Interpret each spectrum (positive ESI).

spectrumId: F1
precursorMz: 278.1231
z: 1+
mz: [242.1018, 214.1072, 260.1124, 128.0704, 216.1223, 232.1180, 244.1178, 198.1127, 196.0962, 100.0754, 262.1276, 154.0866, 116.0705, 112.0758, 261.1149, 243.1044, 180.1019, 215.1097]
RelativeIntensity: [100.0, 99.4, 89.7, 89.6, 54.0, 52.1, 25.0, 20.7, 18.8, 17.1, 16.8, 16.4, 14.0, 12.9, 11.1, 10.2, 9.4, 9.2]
ann: ["C11H16NO5+", "C10H16NO4+", "C11H18NO6+", "C6H10NO2+", "C10H18NO4+", "C10H18NO5+", null, "C10H16NO3+", "C10H14NO3+", "C5H10NO+", null, "C8H12NO2+", "C5H10NO2+", "C6H10NO+", null, null, "C10H14NO2+", null]
Interpretation: Ion C11H20NO7+, likely [M+H]+ of C11H19NO7; structure open. Likely class: Carboxylic acids and derivatives. RT = 16 s.
Possible structures for C11H19NO7 [M+H]+ (probability): O=C(CN1CCCC1C(=O)O)C(O)C(O)C(O)CO: 25%; O=C(O)C1CCCN1CC1(O)OCC(O)C(O)C1O: 12%; N-(1-Deoxy-1-fructosyl)proline, O=C(O)C1CCCN1CC1(O)OC(CO)C(O)C1O: 7%; O=C(O)C1CCCN1C1C(O)OC(CO)C(O)C1O: 5%; not listed: 51%

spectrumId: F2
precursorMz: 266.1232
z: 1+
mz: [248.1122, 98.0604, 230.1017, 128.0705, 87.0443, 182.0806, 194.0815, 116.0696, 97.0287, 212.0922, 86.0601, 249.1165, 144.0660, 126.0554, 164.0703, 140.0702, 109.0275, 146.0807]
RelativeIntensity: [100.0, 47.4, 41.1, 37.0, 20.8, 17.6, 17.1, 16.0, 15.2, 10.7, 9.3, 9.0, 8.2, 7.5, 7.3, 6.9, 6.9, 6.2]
ann: ["C10H18NO6+", "C5H8NO+", "C10H16NO5+", "C6H10NO2+", "C4H7O2+", "C9H12NO3+", "C10H12NO3+", "C5H10NO2+", "C5H5O2+", "C10H14NO4+", "C4H8NO+", null, "C6H10NO3+", "C6H8NO2+", "C9H10NO2+", "C7H10NO2+", "C6H5O2+", "C6H12NO3+"]
Interpretation: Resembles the [M+H]+ spectrum of a known compound (O=CC(NCC(O)C(O)CO)C(O)C(O)C(O)CO, m/z 284.1340); the precursor differs by -H2O. Ion formula C10H20NO7+. The formula is firmer than the structure. RT = 17 s

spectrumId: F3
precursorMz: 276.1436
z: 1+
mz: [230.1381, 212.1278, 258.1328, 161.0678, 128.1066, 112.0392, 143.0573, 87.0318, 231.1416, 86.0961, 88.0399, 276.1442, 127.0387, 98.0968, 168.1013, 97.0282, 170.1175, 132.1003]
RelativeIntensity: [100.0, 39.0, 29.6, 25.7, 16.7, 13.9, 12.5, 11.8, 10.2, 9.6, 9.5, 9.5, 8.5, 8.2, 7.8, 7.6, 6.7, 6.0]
ann: ["C11H20NO4+", "C11H18NO3+", "C12H20NO5+", null, "C7H14NO+", "C5H6NO2+", null, null, null, "C5H12N+", "C3H6NO2+", "C12H22NO6+ precursor", "C6H7O3+", "C6H12N+", "C9H14NO2+", "C5H5O2+", "C9H16NO2+", "C6H14NO2+"]
Interpretation: The ion is C12H22NO6+. Likely class: Carboxylic acids and derivatives. RT = 23 s

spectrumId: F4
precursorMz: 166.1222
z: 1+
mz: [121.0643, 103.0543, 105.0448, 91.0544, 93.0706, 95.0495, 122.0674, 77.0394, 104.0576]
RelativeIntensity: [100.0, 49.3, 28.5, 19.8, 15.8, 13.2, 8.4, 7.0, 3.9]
ann: ["C8H9O+", "C8H7+", null, "C7H7+", "C7H9+", "C6H7O+", null, "C6H5+", null]
Interpretation: The ion is C10H16NO+. RT = 24 s

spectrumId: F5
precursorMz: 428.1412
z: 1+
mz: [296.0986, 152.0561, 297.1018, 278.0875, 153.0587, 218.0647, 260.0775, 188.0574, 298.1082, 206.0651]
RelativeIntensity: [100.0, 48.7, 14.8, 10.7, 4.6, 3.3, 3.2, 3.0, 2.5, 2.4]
ann: ["C11H14N5O5+", null, null, null, null, null, null, null, null, null]
Interpretation: Ion C16H22N5O9+, likely [M+H]+ of C16H21N5O9; structure open. Likely class: Purine nucleosides. RT = 25 s.
Possible structures for C16H21N5O9 [M+H]+ (probability): O=C1OC(CO)C(O)CC1Nc1nc2c(ncn2C2OC(CO)C(O)C2O)c(=O)[nH]1: 18%; not listed: 82%

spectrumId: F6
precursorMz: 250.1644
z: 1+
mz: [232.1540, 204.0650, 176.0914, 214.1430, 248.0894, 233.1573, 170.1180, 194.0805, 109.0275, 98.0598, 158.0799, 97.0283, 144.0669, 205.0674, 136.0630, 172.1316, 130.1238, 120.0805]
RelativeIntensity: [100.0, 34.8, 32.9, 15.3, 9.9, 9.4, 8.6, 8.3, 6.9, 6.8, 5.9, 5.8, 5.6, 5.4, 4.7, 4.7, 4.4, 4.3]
ann: ["C11H22NO4+", null, "C7H14NO4+", "C11H20NO3+", null, null, "C9H16NO2+", null, "C6H5O2+", "C5H8NO+", null, "C5H5O2+", null, null, null, "C9H18NO2+", "C7H16NO+", "C8H10N+"]
Interpretation: Ion C11H24NO5+, likely [M+H]+ of C11H23NO5; structure open. Likely class: Organooxygen compounds. RT = 29 s.
Possible structures for C11H23NO5 [M+H]+ (probability): 3,4,5,6-tetrahydroxy-2-(pentylamino)hexanal, CCCCCNC(C=O)C(O)C(O)C(O)CO: 17%; CC(C)CCNC(C=O)C(O)C(O)C(O)CO (in silico): 6%; CC(C)CCNCC1OC(O)(CO)C(O)C1O: 4%; not listed: 73%

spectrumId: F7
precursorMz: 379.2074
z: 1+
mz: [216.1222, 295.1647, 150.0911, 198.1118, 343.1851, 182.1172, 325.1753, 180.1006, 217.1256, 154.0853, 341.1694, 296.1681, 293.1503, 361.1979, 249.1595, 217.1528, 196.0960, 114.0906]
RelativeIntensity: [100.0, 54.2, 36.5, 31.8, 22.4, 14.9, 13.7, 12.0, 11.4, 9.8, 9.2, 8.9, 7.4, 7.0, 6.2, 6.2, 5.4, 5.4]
ann: ["C10H18NO4+", "C15H23N2O4+", "C9H12NO+", "C10H16NO3+", "C16H27N2O6+", "C10H16NO2+", "C16H25N2O5+", "C10H14NO2+", null, "C8H12NO2+", null, null, "C15H21N2O4+", "C16H29N2O7+", "C14H21N2O2+", "C10H21N2O3+", "C10H14NO3+", "C6H12NO+"]
Interpretation: Ion C16H31N2O8+, likely [M+H]+ of C16H30N2O8; structure open. Likely class: Carboxylic acids and derivatives. RT = 32 s.
Possible structures for C16H30N2O8 [M+H]+ (probability): CC(C)C(NC(=O)C(NCC(=O)C(O)C(O)C(O)CO)C(C)C)C(=O)O (in silico): 10%; CC(C)C(NC(=O)C(NCC1(O)OCC(O)C(O)C1O)C(C)C)C(=O)O (in silico): 4%; not listed: 86%

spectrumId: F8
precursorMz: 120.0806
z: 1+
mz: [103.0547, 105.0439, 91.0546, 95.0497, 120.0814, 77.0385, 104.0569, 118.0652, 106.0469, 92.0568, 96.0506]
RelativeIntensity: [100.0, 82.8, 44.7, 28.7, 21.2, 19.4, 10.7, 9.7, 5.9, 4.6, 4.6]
ann: ["C8H7+", null, "C7H7+", null, "C8H10N+ precursor", "C6H5+", null, null, null, null, null]
Interpretation: The ion is C8H10N+. Possibly formed in the source. RT = 34 s

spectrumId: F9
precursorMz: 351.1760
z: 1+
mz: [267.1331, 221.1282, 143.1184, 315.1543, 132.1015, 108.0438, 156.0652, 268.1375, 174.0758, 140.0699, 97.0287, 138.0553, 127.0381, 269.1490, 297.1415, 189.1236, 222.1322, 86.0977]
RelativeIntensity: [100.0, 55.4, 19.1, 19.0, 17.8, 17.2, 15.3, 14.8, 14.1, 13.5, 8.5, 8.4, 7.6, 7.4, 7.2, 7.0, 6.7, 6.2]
ann: ["C13H19N2O4+", "C12H17N2O2+", "C7H15N2O+", "C14H23N2O6+", "C6H14NO2+", "C6H6NO+", "C7H10NO3+", null, "C7H12NO4+", "C7H10NO2+", "C5H5O2+", "C7H8NO2+", "C6H7O3+", "C13H21N2O4+", null, "C8H17N2O3+", null, "C5H12N+"]
Interpretation: Ion C14H27N2O8+, likely [M+H]+ of C14H26N2O8; structure open. Likely class: Carboxylic acids and derivatives. RT = 41 s

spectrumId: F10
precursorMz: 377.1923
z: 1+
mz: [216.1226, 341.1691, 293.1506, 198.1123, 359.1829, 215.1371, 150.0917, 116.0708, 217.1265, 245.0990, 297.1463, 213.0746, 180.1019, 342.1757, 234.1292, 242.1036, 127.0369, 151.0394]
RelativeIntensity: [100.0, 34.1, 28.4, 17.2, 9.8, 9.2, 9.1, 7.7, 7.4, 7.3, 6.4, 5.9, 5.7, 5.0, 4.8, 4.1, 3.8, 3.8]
ann: ["C10H18NO4+", "C16H25N2O6+", "C15H21N2O4+", "C10H16NO3+", "C16H27N2O7+", "C10H19N2O3+", "C9H12NO+", "C5H10NO2+", null, "C6H17N2O8+", "C14H21N2O5+", "C10H13O5+", "C10H14NO2+", null, null, "C11H16NO5+", null, null]
Interpretation: Ion C16H29N2O8+, likely [M+H]+ of C16H28N2O8; structure open. Likely class: Carboxylic acids and derivatives. RT = 45 s.
Possible structures for C16H28N2O8 [M+H]+ (probability): CC(C)C(NCC(=O)C(O)C(O)C(O)CO)C(=O)N1CCCC1C(=O)O (in silico): 14%; not listed: 86%

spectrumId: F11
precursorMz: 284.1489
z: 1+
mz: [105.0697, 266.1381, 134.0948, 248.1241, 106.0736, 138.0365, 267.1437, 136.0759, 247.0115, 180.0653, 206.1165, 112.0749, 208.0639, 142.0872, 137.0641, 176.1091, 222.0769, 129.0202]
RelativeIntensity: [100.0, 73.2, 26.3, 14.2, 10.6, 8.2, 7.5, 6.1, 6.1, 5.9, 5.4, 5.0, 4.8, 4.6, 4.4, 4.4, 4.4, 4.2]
ann: ["C8H9+", "C14H20NO4+", "C9H12N+", null, null, null, null, "C8H10NO+", null, "C9H10NO3+", "C12H16NO2+", "C6H10NO+", null, "C7H12NO2+", null, "C11H14NO+", "C11H12NO4+", null]
Interpretation: Ion C14H22NO5+, likely [M+H]+ of C14H21NO5; structure open. RT = 46 s.
Possible structures for C14H21NO5 [M+H]+ (probability): 3,4,5,6-tetrahydroxy-2-(2-phenylethylamino)hexanal, O=CC(NCCc1ccccc1)C(O)C(O)C(O)CO: 14%; OCC1OC(O)(CNCCc2ccccc2)C(O)C1O (in silico): 5%; OC1COC(O)(CNCCc2ccccc2)C(O)C1O (in silico): 5%; OCC1(O)OC(CNCCc2ccccc2)C(O)C1O: 3%; not listed: 73%

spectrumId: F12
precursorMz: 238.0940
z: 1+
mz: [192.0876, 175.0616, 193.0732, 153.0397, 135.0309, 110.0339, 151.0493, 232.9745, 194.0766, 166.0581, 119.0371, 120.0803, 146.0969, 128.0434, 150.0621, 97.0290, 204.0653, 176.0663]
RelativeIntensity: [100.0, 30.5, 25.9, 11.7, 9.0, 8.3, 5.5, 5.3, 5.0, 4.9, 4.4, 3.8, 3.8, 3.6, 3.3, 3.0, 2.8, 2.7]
ann: ["C8H10N5O+", "C8H7N4O+", "C8H9N4O2+", "C5H5N4O2+", "C5H3N4O+", "C4H4N3O+", "C7H7N2O2+", null, null, null, null, null, null, null, null, null, null, null]
Interpretation: The ion is C9H12N5O3+. Likely class: Imidazopyrimidines. RT = 50 s

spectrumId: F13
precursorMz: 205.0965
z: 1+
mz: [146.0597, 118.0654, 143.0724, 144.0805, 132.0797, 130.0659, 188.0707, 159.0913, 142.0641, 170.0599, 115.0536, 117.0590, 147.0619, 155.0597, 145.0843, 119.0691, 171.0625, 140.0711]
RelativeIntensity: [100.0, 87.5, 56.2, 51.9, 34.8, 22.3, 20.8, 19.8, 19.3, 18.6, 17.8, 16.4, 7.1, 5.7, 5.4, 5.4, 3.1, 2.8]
ann: ["C9H8NO+", "C8H8N+ from *c1c[nH]c2ccccc12", null, "C10H10N+", "C9H10N+ from *Cc1c[nH]c2ccccc12", "C9H8N+ indolylmethyl (quinolinium)", "C11H10NO2+", "C10H11N2+ tryptophan immonium", "C10H8N+", "C11H8NO+", "C9H7+", null, null, null, null, null, null, null]
Interpretation: Neutral formula C11H12N2O2 ([M+H]+); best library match Tryptophan, SMILES NC(Cc1c[nH]c2ccccc12)C(=O)O. Belongs to Organoheterocyclic compounds / Indoles and derivatives. RT = 59 s

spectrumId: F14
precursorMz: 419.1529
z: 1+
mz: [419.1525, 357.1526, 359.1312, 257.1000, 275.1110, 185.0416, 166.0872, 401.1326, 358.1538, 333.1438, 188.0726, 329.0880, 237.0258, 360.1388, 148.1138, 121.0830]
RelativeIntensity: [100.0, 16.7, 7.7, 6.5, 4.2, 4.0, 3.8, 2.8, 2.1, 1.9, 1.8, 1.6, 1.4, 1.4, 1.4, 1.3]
ann: ["C16H28NaO11+ precursor", "C15H26NaO8+", "C14H24NaO9+", "C10H18NaO6+", null, "C6H10NaO5+", null, null, null, null, null, null, "C7H9O9+", null, null, null]
Interpretation: Ion C16H28NaO11+, likely [M+Na]+ of C16H28O11; structure open. RT = 60 s

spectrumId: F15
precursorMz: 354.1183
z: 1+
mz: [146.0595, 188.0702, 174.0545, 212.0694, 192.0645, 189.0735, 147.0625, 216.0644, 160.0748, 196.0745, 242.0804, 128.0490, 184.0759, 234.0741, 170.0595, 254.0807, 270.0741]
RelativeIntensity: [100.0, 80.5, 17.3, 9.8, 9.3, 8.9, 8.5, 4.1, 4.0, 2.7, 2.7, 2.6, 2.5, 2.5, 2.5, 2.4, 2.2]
ann: ["C9H8NO+", "C11H10NO2+", "C10H8NO2+", "C13H10NO2+", "C10H10NO3+", null, null, "C12H10NO3+", null, null, null, null, null, null, null, null, null]
Interpretation: Ion C16H20NO8+, likely [M+H]+ of C16H19NO8; structure open. RT = 67 s.
Possible structures for C16H19NO8 [M+H]+ (probability): O=C(O)CC1C(=O)N(C2OC(CO)C(O)C(O)C2O)c2ccccc21: 8%; O=C1Nc2ccccc2C1CC(=O)C1(O)C(O)OC(CO)C(O)C1O: 4%; O=C(O)Cc1[nH]c2ccccc2c1OC1C(O)OC(CO)C(O)C1O: 3%; not listed: 85%

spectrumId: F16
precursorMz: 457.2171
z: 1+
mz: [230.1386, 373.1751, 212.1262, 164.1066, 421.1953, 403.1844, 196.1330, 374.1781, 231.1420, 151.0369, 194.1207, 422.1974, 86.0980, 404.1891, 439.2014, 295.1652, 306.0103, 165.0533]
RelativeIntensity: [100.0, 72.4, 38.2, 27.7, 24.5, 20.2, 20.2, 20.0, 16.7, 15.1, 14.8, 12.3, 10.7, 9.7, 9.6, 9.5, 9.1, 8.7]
ann: ["C11H20NO4+", "C20H25N2O5+", "C11H18NO3+", "C10H14NO+", "C21H29N2O7+", "C21H27N2O6+", "C11H18NO2+", null, null, null, null, null, "C5H12N+", null, null, "C15H23N2O4+", null, "C9H9O3+"]
Interpretation: Ion C21H33N2O9+, likely [M+H]+ of C21H32N2O9; structure open. Likely class: Carboxylic acids and derivatives. RT = 70 s

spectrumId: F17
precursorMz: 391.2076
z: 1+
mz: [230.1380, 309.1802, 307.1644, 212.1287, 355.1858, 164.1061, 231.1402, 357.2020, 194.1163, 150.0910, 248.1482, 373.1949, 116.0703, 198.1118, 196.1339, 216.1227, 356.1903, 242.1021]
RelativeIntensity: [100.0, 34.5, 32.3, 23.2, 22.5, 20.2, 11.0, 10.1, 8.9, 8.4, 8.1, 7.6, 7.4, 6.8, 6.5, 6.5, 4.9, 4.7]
ann: ["C11H20NO4+", "C16H25N2O4+", "C16H23N2O4+", "C11H18NO3+", "C17H27N2O6+", "C10H14NO+", null, null, "C11H16NO2+", "C9H12NO+", "C11H22NO5+", "C17H29N2O7+", "C5H10NO2+", "C10H16NO3+", "C11H18NO2+", "C10H18NO4+", null, "C11H16NO5+"]
Interpretation: Ion C17H31N2O8+, likely [M+H]+ of C17H30N2O8; structure open. Likely class: Carboxylic acids and derivatives. RT = 71 s.
Possible structures for C17H30N2O8 [M+H]+ (probability): CC(C)CC(NCC(=O)C(O)C(O)C(O)CO)C(=O)N1CCCC1C(=O)O (in silico): 17%; CCC(C)C(NCC(=O)C(O)C(O)C(O)CO)C(=O)N1CCCC1C(=O)O (in silico): 3%; not listed: 80%

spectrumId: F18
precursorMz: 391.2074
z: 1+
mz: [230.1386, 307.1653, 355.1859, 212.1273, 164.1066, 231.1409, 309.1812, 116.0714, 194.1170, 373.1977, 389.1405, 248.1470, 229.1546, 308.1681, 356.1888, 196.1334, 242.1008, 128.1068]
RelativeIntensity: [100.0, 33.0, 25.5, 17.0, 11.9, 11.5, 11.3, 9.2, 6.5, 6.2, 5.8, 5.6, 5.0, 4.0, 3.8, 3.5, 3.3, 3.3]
ann: ["C11H20NO4+", "C16H23N2O4+", "C17H27N2O6+", "C11H18NO3+", "C10H14NO+", null, "C16H25N2O4+", "C5H10NO2+", "C11H16NO2+", "C17H29N2O7+", null, "C11H22NO5+", "C11H21N2O3+", null, null, null, null, null]
Interpretation: Ion C17H31N2O8+, likely [M+H]+ of C17H30N2O8; structure open. Likely class: Carboxylic acids and derivatives. RT = 75 s.
Possible structures for C17H30N2O8 [M+H]+ (probability): CC(C)CC(NCC(=O)C(O)C(O)C(O)CO)C(=O)N1CCCC1C(=O)O (in silico): 17%; CCC(C)C(NCC(=O)C(O)C(O)C(O)CO)C(=O)N1CCCC1C(=O)O (in silico): 3%; not listed: 80%

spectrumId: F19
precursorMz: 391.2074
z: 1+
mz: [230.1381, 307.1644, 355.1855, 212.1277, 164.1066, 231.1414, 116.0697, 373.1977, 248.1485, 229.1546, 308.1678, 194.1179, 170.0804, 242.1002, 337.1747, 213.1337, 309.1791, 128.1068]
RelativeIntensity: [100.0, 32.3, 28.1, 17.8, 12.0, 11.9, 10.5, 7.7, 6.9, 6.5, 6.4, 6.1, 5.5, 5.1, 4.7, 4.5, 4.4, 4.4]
ann: ["C11H20NO4+", "C16H23N2O4+", "C17H27N2O6+", "C11H18NO3+", "C10H14NO+", null, "C5H10NO2+", "C17H29N2O7+", "C11H22NO5+", "C11H21N2O3+", null, "C11H16NO2+", "C8H12NO3+", null, "C17H25N2O5+", null, "C16H25N2O4+", "C7H14NO+"]
Interpretation: Ion C17H31N2O8+, likely [M+H]+ of C17H30N2O8; structure open. Likely class: Carboxylic acids and derivatives. RT = 77 s.
Possible structures for C17H30N2O8 [M+H]+ (probability): CC(C)CC(NCC(=O)C(O)C(O)C(O)CO)C(=O)N1CCCC1C(=O)O (in silico): 17%; CCC(C)C(NCC(=O)C(O)C(O)C(O)CO)C(=O)N1CCCC1C(=O)O (in silico): 3%; not listed: 80%

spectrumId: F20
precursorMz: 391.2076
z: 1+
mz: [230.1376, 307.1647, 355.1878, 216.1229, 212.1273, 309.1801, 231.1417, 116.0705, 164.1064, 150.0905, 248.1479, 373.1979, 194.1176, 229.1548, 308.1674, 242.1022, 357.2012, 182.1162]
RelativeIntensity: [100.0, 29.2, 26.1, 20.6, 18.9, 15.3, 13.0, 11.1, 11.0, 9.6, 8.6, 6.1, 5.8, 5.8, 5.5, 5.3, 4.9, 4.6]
ann: ["C11H20NO4+", "C16H23N2O4+", "C17H27N2O6+", "C10H18NO4+", "C11H18NO3+", "C16H25N2O4+", null, "C5H10NO2+", "C10H14NO+", "C9H12NO+", "C11H22NO5+", "C17H29N2O7+", "C11H16NO2+", "C11H21N2O3+", null, "C11H16NO5+", null, "C10H16NO2+"]
Interpretation: Ion C17H31N2O8+, likely [M+H]+ of C17H30N2O8; structure open. Likely class: Carboxylic acids and derivatives. RT = 84 s.
Possible structures for C17H30N2O8 [M+H]+ (probability): CC(C)CC(NCC(=O)C(O)C(O)C(O)CO)C(=O)N1CCCC1C(=O)O (in silico): 17%; CCC(C)C(NCC(=O)C(O)C(O)C(O)CO)C(=O)N1CCCC1C(=O)O (in silico): 3%; not listed: 80%

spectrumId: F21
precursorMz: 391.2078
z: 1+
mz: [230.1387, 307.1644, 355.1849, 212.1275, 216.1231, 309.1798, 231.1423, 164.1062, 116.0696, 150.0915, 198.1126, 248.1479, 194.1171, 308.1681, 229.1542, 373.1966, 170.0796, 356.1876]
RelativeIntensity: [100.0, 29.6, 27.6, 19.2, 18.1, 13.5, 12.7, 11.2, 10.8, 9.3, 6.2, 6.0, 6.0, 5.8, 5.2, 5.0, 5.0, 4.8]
ann: ["C11H20NO4+", "C16H23N2O4+", "C17H27N2O6+", "C11H18NO3+", "C10H18NO4+", "C16H25N2O4+", null, "C10H14NO+", "C5H10NO2+", "C9H12NO+", "C10H16NO3+", "C11H22NO5+", "C11H16NO2+", null, "C11H21N2O3+", "C17H29N2O7+", "C8H12NO3+", null]
Interpretation: Ion C17H31N2O8+, likely [M+H]+ of C17H30N2O8; structure open. Likely class: Carboxylic acids and derivatives. RT = 85 s.
Possible structures for C17H30N2O8 [M+H]+ (probability): CC(C)CC(NCC(=O)C(O)C(O)C(O)CO)C(=O)N1CCCC1C(=O)O (in silico): 17%; CCC(C)C(NCC(=O)C(O)C(O)C(O)CO)C(=O)N1CCCC1C(=O)O (in silico): 3%; not listed: 80%

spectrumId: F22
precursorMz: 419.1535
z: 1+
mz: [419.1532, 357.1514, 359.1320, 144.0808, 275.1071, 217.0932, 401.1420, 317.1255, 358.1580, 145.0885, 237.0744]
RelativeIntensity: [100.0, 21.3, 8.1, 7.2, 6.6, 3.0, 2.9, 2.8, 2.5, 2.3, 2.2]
ann: ["C16H28NaO11+ precursor", "C15H26NaO8+", "C14H24NaO9+", null, null, null, "C16H26NaO10+", "C14H21O8+", null, null, "C10H14NaO5+"]
Interpretation: Ion C16H28NaO11+, likely [M+Na]+ of C16H28O11; structure open. RT = 99 s.
Possible structures for C16H28O11 [M+Na]+ (probability): CC(O)C(C)OC1OC(COC(=O)CC(C)(O)CC(=O)O)C(O)C(O)C1O (in silico): 10%; not listed: 90%

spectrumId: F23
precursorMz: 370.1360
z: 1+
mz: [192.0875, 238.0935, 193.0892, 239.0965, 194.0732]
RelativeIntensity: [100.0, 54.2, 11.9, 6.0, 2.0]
ann: [null, "C9H12N5O3+", null, null, null]
Interpretation: Ion C14H20N5O7+, likely [M+H]+ of C14H19N5O7; structure open. RT = 113 s.
Possible structures for C14H19N5O7 [M+H]+ (probability): CC(C(=O)O)N(C)c1nc2c(ncn2C2OC(CO)C(O)C2O)c(=O)[nH]1 (in silico): 10%; not listed: 90%

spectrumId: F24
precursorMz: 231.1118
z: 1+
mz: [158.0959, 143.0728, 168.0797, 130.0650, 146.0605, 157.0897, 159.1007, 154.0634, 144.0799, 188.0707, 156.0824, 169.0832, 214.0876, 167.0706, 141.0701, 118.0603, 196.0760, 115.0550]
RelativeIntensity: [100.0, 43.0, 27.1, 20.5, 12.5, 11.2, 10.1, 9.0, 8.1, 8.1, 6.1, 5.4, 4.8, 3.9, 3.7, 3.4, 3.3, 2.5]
ann: ["C11H12N+", null, "C12H10N+", "C9H8N+ indolylmethyl (quinolinium)", "C9H8NO+", null, null, "C11H8N+", "C10H10N+", "C11H10NO2+", "C11H10N+", null, "C13H12NO2+", null, null, null, "C13H10NO+", null]
Interpretation: C13H14N2O2, seen as [M+H]+. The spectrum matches Tetrahydroharman-3-carboxylic acid, CC1NC(C(=O)O)Cc2c1[nH]c1ccccc21 (MSI level 2). (Harmala alkaloids). RT = 115 s

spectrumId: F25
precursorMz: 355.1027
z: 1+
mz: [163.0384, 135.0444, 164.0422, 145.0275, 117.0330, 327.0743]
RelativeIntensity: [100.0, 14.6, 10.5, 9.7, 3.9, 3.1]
ann: ["C9H7O3+", "C8H7O2+", null, "C9H5O2+", "C8H5O+", null]
Interpretation: Level 2: Chlorogenic Acid | C16H18O9 | [M+H]+ | C1C(OC(=O)C=Cc2ccc(O)c(O)c2)C(O)C(O)CC1(O)C(=O)O Could also be Cryptochlorogenic acid (O=C(C=Cc1ccc(O)c(O)c1)OC1C(O)CC(O)(C(=O)O)CC1O). (Organic oxygen compounds / Organooxygen compounds). RT = 133 s

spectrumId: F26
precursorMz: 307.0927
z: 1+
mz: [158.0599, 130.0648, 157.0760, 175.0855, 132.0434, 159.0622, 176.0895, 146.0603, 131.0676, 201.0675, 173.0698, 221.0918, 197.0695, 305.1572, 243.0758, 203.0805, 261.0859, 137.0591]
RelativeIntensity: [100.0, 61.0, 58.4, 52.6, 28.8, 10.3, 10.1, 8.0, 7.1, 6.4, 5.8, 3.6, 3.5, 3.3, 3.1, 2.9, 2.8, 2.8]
ann: ["C10H8NO+", "C9H8N+", "C10H9N2+", "C10H11N2O+", "C8H6NO+", null, null, "C9H8NO+", null, "C11H9N2O2+", "C10H9N2O+", null, null, null, null, null, null, null]
Interpretation: Ion C14H15N2O6+, likely [M+H]+ of C14H14N2O6; structure open. RT = 136 s

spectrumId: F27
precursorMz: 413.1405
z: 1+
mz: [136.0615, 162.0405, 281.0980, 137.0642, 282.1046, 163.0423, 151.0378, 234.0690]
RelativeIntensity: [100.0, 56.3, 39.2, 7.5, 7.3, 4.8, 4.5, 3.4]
ann: [null, null, null, null, "C7H16N5O7+", null, null, null]
Interpretation: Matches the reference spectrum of N6-Threonylcarbamoyladenosine. Formula C15H20N6O8, ion [M+H]+, structure c1(NC(=O)NC(C(=O)O)C(C)O)ncnc2c1ncn2C1OC(CO)C(O)C1O. Belongs to Purine nucleosides. RT = 154 s

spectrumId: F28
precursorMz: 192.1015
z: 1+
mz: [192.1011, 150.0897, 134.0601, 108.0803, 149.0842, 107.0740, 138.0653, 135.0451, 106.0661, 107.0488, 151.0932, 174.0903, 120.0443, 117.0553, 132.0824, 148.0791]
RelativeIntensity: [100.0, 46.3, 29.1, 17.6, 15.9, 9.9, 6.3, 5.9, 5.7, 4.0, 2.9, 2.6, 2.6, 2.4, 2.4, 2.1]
ann: ["C11H14NO2+ precursor", "C9H12NO+", "C8H8NO+", "C7H10N+", null, null, null, "C8H7O2+", "C7H8N+", "C7H7O+", null, "C11H12NO+", "C7H6NO+", null, "C9H10N+", null]
Interpretation: The ion is C11H14NO2+. Likely class: Pyridines and derivatives. RT = 165 s

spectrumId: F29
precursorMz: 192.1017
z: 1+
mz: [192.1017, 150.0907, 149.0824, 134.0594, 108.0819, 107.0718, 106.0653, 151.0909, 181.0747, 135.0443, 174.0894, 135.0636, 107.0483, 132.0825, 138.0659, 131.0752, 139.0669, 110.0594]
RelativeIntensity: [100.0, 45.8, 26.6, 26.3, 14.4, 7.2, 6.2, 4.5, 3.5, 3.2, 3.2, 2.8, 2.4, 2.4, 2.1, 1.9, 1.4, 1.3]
ann: ["C11H14NO2+ precursor", "C9H12NO+", null, "C8H8NO+", "C7H10N+", null, "C7H8N+", null, null, "C8H7O2+", null, null, "C7H7O+", "C9H10N+", null, null, null, null]
Interpretation: The ion is C11H14NO2+. Likely class: Pyridines and derivatives. RT = 166 s

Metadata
Source given for the study: food metagenome
Acquired on: maXis
Method: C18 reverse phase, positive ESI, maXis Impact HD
Material: food
Dataset: GFOP - Food - Plate1-26;28
Keywords: Food, Global FoodOmics, GFOP, Beverage
MassIVE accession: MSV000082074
